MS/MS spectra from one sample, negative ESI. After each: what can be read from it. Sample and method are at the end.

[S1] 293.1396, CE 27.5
- 57.034(1.9) (C3H5O-)
- 59.014(2.3) (C2H3O2-)
- 71.014(1.7) (C3H3O2-)
- 73.030(0.8)
- 85.030(3.5) (C4H5O2-)
- 89.025(1.1)
- 98.956(0.8)
- 121.030(1.2)
- 122.038(8.8) (C7H6O2-•)
- 124.053(2.1)
- 125.025(2.2) (C6H5O3- loss of C10H16O2)
- 125.061(2.6) (C7H9O2- loss of C9H12O3)
- 134.038(2.1)
- 135.045(0.9)
- 137.025(0.9)
- 139.040(0.8)
- 150.032(37.1) (C8H6O3-•)
- 151.035(1.4)
- 154.027(1.1)
- 167.035(1.5) (C8H7O4- loss of C8H14O)
- 178.027(1.0)
- 193.124(1.1)
- 222.089(0.8)
- 223.097(1.5) (C12H15O4- loss of C4H6O)
- 275.129(22.5) (C16H19O4- loss of H2O)
- 276.133(1.7)
- 293.139(100.0) (C16H21O5- (precursor))
Ion formula C16H21O5-; adduct and structure open. Confidence 1.00.

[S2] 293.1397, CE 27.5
- 57.034(0.9)
- 69.976(0.9)
- 85.030(1.5) (C4H5O2-)
- 101.061(0.7)
- 122.038(1.3)
- 123.045(2.2) (C7H7O2- loss of C9H14O3)
- 125.025(1.2)
- 125.061(33.0) (C7H9O2- loss of C9H12O3)
- 126.064(1.0)
- 137.025(0.9)
- 150.033(4.1) (C8H6O3-•)
- 151.004(0.7)
- 151.040(1.1)
- 165.056(1.7) (C9H9O3- loss of C7H12O2)
- 179.072(3.4) (C10H11O3- loss of C6H10O2)
- 193.087(4.7) (C11H13O3- loss of C5H8O2)
- 207.067(1.2)
- 207.103(4.4) (C12H15O3- loss of C4H6O2)
- 209.082(1.5) (C11H13O4- loss of C5H8O)
- 222.090(2.5)
- 226.084(2.2)
- 235.098(8.1) (C13H15O4- loss of C3H6O)
- 263.093(0.7)
- 275.129(2.9) (C16H19O4- loss of H2O)
- 293.139(100.0) (C16H21O5- (precursor))
Ion formula C16H21O5-; adduct and structure open. Confidence 1.00.

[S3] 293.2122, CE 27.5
- 59.014(3.9) (C2H3O2-)
- 121.103(35.2) (C9H13- loss of C9H16O3)
- 171.103(64.6) (C9H15O3- loss of C9H14)
- 172.106(2.5)
- 183.103(2.7)
- 183.139(4.6)
- 185.118(3.7) (C10H17O3- loss of C8H12)
- 224.069(3.0)
- 231.211(5.6) (C17H27- loss of CH2O3)
- 275.130(2.7)
- 275.202(100.0) (C18H27O2- loss of H2O)
- 276.205(9.2)
- 293.212(72.8) (C18H29O3- (precursor))
[M-H]- of FA 18:3;O, C18H30O3; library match, given at the level the spectrum supports. The places of the oxygens and of any double bond are not determined. Belongs to fatty acid. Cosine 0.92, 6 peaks.

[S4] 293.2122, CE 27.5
- 111.082(1.0) (C7H11O- loss of C11H18O2)
- 195.139(10.6) (C12H19O2- loss of C6H10O)
- 196.145(1.7)
- 205.159(0.9) (C14H21O- loss of C4H8O2)
- 211.135(0.7) (C12H19O3- loss of C6H10)
- 223.134(11.1) (C13H19O3- loss of C5H10)
- 224.069(0.8)
- 224.139(0.7)
- 228.137(1.0)
- 231.212(0.7) (C17H27- loss of CH2O3)
- 256.132(4.5)
- 275.202(7.0) (C18H27O2- loss of H2O)
- 276.205(1.4)
- 293.212(100.0) (C18H29O3- (precursor))
Ion formula C18H29O3-; adduct and structure open. Confidence 1.00.

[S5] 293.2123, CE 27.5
- 57.035(6.2) (C3H5O-)
- 59.014(2.4) (C2H3O2-)
- 83.050(0.6)
- 85.066(6.7) (C5H9O-)
- 97.066(0.5)
- 109.067(0.7)
- 113.097(18.2) (C7H13O- loss of C11H16O2)
- 114.101(0.7)
- 121.102(0.9) (C9H13- loss of C9H16O3)
- 123.082(0.8) (C8H11O- loss of C10H18O2)
- 123.870(0.5)
- 125.098(0.8) (C8H13O- loss of C10H16O2)
- 137.025(1.1) (C7H5O3- loss of C11H24)
- 139.113(2.3) (C9H15O- loss of C9H14O2)
- 141.093(0.5)
- 149.098(0.8) (C10H13O- loss of C8H16O2)
- 153.056(0.6)
- 165.092(0.7)
- 167.108(1.7) (C10H15O2- loss of C8H14O)
- 171.103(2.2) (C9H15O3- loss of C9H14)
- 177.128(0.9) (C12H17O- loss of C6H12O2)
- 179.108(1.7) (C11H15O2- loss of C7H14O)
- 185.118(1.1) (C10H17O3- loss of C8H12)
- 195.139(2.4) (C12H19O2- loss of C6H10O)
- 207.102(0.9) (C12H15O3- loss of C6H14)
- 249.222(1.7) (C17H29O- loss of CO2)
- 275.128(1.6)
- 275.202(3.6) (C18H27O2- loss of H2O)
- 293.212(100.0) (C18H29O3- (precursor))
Ion formula C18H29O3-; adduct and structure open. Confidence 1.00.

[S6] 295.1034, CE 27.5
- 58.006(2.3)
- 59.014(66.5) (C2H3O2-)
- 71.014(32.9) (C3H3O2-)
- 72.993(2.8) (C2HO3-)
- 73.030(2.0) (C3H5O2-)
- 75.009(5.0)
- 83.014(2.5) (C4H3O2-)
- 85.030(7.5) (C4H5O2-)
- 87.009(1.8) (C3H3O3-)
- 87.045(2.0)
- 89.025(33.9) (C3H5O3-)
- 95.014(3.1) (C5H3O2-)
- 101.025(21.4) (C4H5O3- loss of C7H14O6)
- 113.025(11.9) (C5H5O3- loss of C6H14O6)
- 115.040(6.0) (C5H7O3- loss of C6H12O6)
- 119.035(15.4) (C4H7O4- loss of C7H12O5)
- 133.051(8.7) (C5H9O4- loss of C6H10O5)
- 143.035(1.8) (C6H7O4- loss of C5H12O5)
- 161.045(2.2) (C6H9O5- loss of C5H10O4)
- 179.056(1.6) (C6H11O6- loss of C5H8O3)
- 237.061(2.1)
- 295.103(100.0) (C11H19O9- (precursor))
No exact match. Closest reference: Trehalose, OCC1OC(OC2OC(CO)C(O)C(O)C2O)C(O)C(O)C1O ([M-H]- 341.1089), shifted by -46.0055 (-CH2O2). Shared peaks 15, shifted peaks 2. Ion C11H19O9-, neutral C11H20O9. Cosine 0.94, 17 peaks.

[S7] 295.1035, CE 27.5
- 55.019(1.4) (C3H3O-)
- 58.006(2.9)
- 59.014(69.3) (C2H3O2-)
- 60.017(1.5)
- 69.951(4.0)
- 71.014(38.0) (C3H3O2-)
- 72.993(2.7) (C2HO3-)
- 73.030(1.5) (C3H5O2-)
- 75.009(2.7)
- 83.014(2.2) (C4H3O2-)
- 85.030(8.7) (C4H5O2-)
- 87.009(1.8) (C3H3O3-)
- 89.024(39.6) (C3H5O3-)
- 95.014(2.2) (C5H3O2-)
- 101.025(20.5) (C4H5O3- loss of C7H14O6)
- 113.025(13.9) (C5H5O3- loss of C6H14O6)
- 115.004(2.4)
- 115.040(2.0) (C5H7O3- loss of C6H12O6)
- 119.035(19.8) (C4H7O4- loss of C7H12O5)
- 133.051(2.9) (C5H9O4- loss of C6H10O5)
- 143.035(1.9) (C6H7O4- loss of C5H12O5)
- 179.057(2.1) (C6H11O6- loss of C5H8O3)
- 295.104(100.0) (C11H19O9- (precursor))
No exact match. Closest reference: Trehalose, OCC1OC(OC2OC(CO)C(O)C(O)C2O)C(O)C(O)C1O ([M-H]- 341.1089), shifted by -46.0055 (-CH2O2). (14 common, 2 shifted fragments) That gives C11H20O9 ([M-H]-). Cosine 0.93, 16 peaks.

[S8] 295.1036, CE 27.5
- 58.006(2.7)
- 59.014(83.9) (C2H3O2-)
- 71.014(38.2) (C3H3O2-)
- 72.993(2.3)
- 73.030(1.7)
- 83.014(2.1)
- 85.030(8.1) (C4H5O2-)
- 89.025(43.9) (C3H5O3-)
- 95.014(1.8)
- 101.025(24.7) (C4H5O3- loss of C7H14O6)
- 113.025(15.1) (C5H5O3- loss of C6H14O6)
- 119.035(19.5) (C4H7O4- loss of C7H12O5)
- 143.035(2.0)
- 179.056(2.3)
- 295.104(100.0) (C11H19O9- (precursor))
Likely formula C11H20O9 ([M-H]-, ion C11H19O9-). Confidence 0.99.

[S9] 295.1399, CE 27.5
- 59.014(100.0) (C2H3O2-)
- 121.030(25.2) (C7H5O2- loss of C5H18O6)
- 235.119(4.2) (C10H19O6- loss of C2H4O2)
Ion formula C12H23O8-; adduct and structure open. Confidence 1.00.

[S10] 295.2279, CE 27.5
- 57.035(0.5)
- 59.014(2.5) (C2H3O2-)
- 71.014(0.5)
- 113.097(2.3) (C7H13O- loss of C11H18O2)
- 133.014(0.5)
- 179.144(1.0) (C12H19O- loss of C6H12O2)
- 181.124(0.5)
- 195.139(17.4) (C12H19O2- loss of C6H12O)
- 196.142(1.4)
- 277.217(16.4) (C18H29O2- loss of H2O)
- 278.221(1.7)
- 295.228(100.0) (C18H31O3- (precursor))
Ion formula C18H31O3-; adduct and structure open. Likely class: Fatty Acyls. Confidence 1.00.

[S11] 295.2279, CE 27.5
- 59.014(10.2) (C2H3O2-)
- 71.014(1.8) (C3H3O2-)
- 72.040(0.5)
- 110.088(0.5)
- 115.004(1.3)
- 125.062(0.6) (C7H9O2- loss of C11H22O)
- 133.014(2.5)
- 161.045(0.7)
- 251.238(4.8) (C17H31O- loss of CO2)
- 252.242(0.7)
- 265.216(1.4)
- 277.218(2.8) (C18H29O2- loss of H2O)
- 278.220(0.7)
- 293.213(0.7)
- 295.228(100.0) (C18H31O3- (precursor))
Ion formula C18H31O3-; adduct and structure open. Confidence 0.99.

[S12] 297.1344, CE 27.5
- 111.045(29.2) (C6H7O2- loss of C9H14O4)
- 137.097(1.9)
- 139.040(6.5) (C7H7O3- loss of C8H14O3)
- 157.087(2.9) (C8H13O3- loss of C7H8O3)
- 179.071(1.5)
- 194.058(2.5)
- 209.082(65.8) (C11H13O4- loss of C4H8O2)
- 210.085(3.5)
- 221.082(2.4)
- 279.124(7.6) (C15H19O5- loss of H2O)
- 297.134(100.0) (C15H21O6- (precursor))
Likely formula C15H22O6 ([M-H]-, ion C15H21O6-). Confidence 0.98.

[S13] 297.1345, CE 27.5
- 111.045(28.9) (C6H7O2- loss of C9H14O4)
- 137.097(2.0)
- 139.040(6.6) (C7H7O3- loss of C8H14O3)
- 157.087(2.6) (C8H13O3- loss of C7H8O3)
- 193.088(1.5)
- 194.059(1.9)
- 209.082(61.6) (C11H13O4- loss of C4H8O2)
- 210.085(3.7)
- 221.082(2.1)
- 279.124(8.1) (C15H19O5- loss of H2O)
- 297.134(100.0) (C15H21O6- (precursor))
Likely formula C15H22O6 ([M-H]-, ion C15H21O6-). Confidence 0.98.

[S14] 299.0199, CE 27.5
- 63.024(3.9)
- 65.003(2.3)
- 107.014(3.0)
- 109.030(3.1)
- 133.030(7.0)
- 143.050(2.8)
- 151.004(2.0)
- 157.030(2.1)
- 171.045(6.0)
- 173.024(1.8)
- 175.040(2.8)
- 187.040(3.1)
- 197.025(1.7)
- 198.032(2.5)
- 199.040(12.5) (C12H7O3- loss of C3O4)
- 201.019(4.4)
- 215.035(5.0) (C12H7O4- loss of C3O3)
- 226.027(2.7)
- 227.035(5.9) (C13H7O4- loss of C2O3)
- 242.021(1.6)
- 243.030(5.7) (C13H7O5- loss of C2O2)
- 255.030(1.4)
- 271.025(69.6)
- 272.028(5.4)
- 299.020(100.0) (C15H7O7- (precursor))
Likely formula C15H8O7 ([M-H]-, ion C15H7O7-). Likely class: Isoflavonoids. Confidence 0.99.
Structure candidates for C15H8O7 [M-H]-, most likely first: O=c1c2c(O)cc(O)cc2oc2oc3cc(O)c(O)cc3c12 (in silico) (12%) | Demethylwedelolactone, O=c1oc2cc(O)cc(O)c2c2oc3cc(O)c(O)cc3c12 (5%) | Isodemethylwedelolactone, O=c1oc2c(O)cc(O)cc2c2oc3cc(O)c(O)cc3c12 (4%) | none of these (79%)

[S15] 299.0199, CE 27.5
- 63.024(3.5)
- 107.014(2.7)
- 109.029(3.3)
- 133.030(6.4)
- 143.050(3.1)
- 151.003(1.8)
- 157.030(2.0)
- 171.045(5.6)
- 175.041(3.3)
- 187.040(4.1)
- 198.032(1.9)
- 199.040(11.2) (C12H7O3- loss of C3O4)
- 201.020(4.0)
- 215.035(4.2) (C12H7O4- loss of C3O3)
- 226.027(2.2)
- 227.035(5.2) (C13H7O4- loss of C2O3)
- 242.022(1.8)
- 243.030(5.8) (C13H7O5- loss of C2O2)
- 271.025(72.4)
- 272.028(6.6)
- 299.020(100.0) (C15H7O7- (precursor))
Likely formula C15H8O7 ([M-H]-, ion C15H7O7-). Likely class: Isoflavonoids. Confidence 0.99.
Structure candidates for C15H8O7 [M-H]-, most likely first: O=c1c2c(O)cc(O)cc2oc2oc3cc(O)c(O)cc3c12 (in silico) (12%) | Demethylwedelolactone, O=c1oc2cc(O)cc(O)c2c2oc3cc(O)c(O)cc3c12 (5%) | Isodemethylwedelolactone, O=c1oc2c(O)cc(O)cc2c2oc3cc(O)c(O)cc3c12 (4%) | none of these (79%)

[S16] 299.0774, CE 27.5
- 71.014(2.6)
- 93.035(57.4) (C6H5O-)
- 94.038(2.4)
- 137.025(100.0) (C7H5O3- loss of C6H10O5)
- 138.028(4.5)
- 138.056(35.1)
Likely formula C13H16O8 ([M-H]-, ion C13H15O8-). Likely class: Organooxygen compounds. Confidence 0.98.
Structure candidates for C13H16O8 [M-H]-, most likely first: Benzoic acid + 1O, O-Hex, O=C(O)c1ccc(OC2OC(CO)C(O)C(O)C2O)cc1 (15%) | none of these (85%)

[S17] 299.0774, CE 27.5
- 93.035(4.3) (C6H5O-)
- 136.017(2.1)
- 137.025(100.0) (C7H5O3- loss of C6H10O5)
- 138.028(4.0)
- 299.078(10.9) (C13H15O8- (precursor))
Likely formula C13H16O8 ([M-H]-, ion C13H15O8-). Confidence 0.99.

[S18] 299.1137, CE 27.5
- 57.034(4.3) (C3H5O-)
- 58.006(2.8)
- 59.014(33.5) (C2H3O2-)
- 71.050(2.7)
- 72.993(55.6) (C2HO3-)
- 75.009(98.8) (C2H3O3-)
- 83.050(8.9) (C5H7O-)
- 103.004(7.9) (C3H3O4- loss of C11H16O3)
- 133.102(4.2) (C10H13- loss of C4H6O7)
- 157.102(2.8)
- 175.113(6.2) (C12H15O- loss of C2H4O6)
- 177.092(3.1)
- 205.088(5.5)
- 219.102(3.9)
- 225.113(8.8) (C12H17O4- loss of C2H2O3)
- 237.113(14.7) (C13H17O4- loss of CH2O3)
- 255.124(100.0) (C13H19O5- loss of CO2)
- 256.127(6.4)
- 269.103(4.3) (C13H17O6- loss of CH2O)
- 281.103(63.4) (C14H17O6- loss of H2O)
- 282.107(4.3)
- 299.113(14.2) (C14H19O7- (precursor))
Likely formula C14H20O7 ([M-H]-, ion C14H19O7-). Confidence 0.98.

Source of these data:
Species named by the depositors: Hypericum longistylum
MS platform: Q Exactive
Title: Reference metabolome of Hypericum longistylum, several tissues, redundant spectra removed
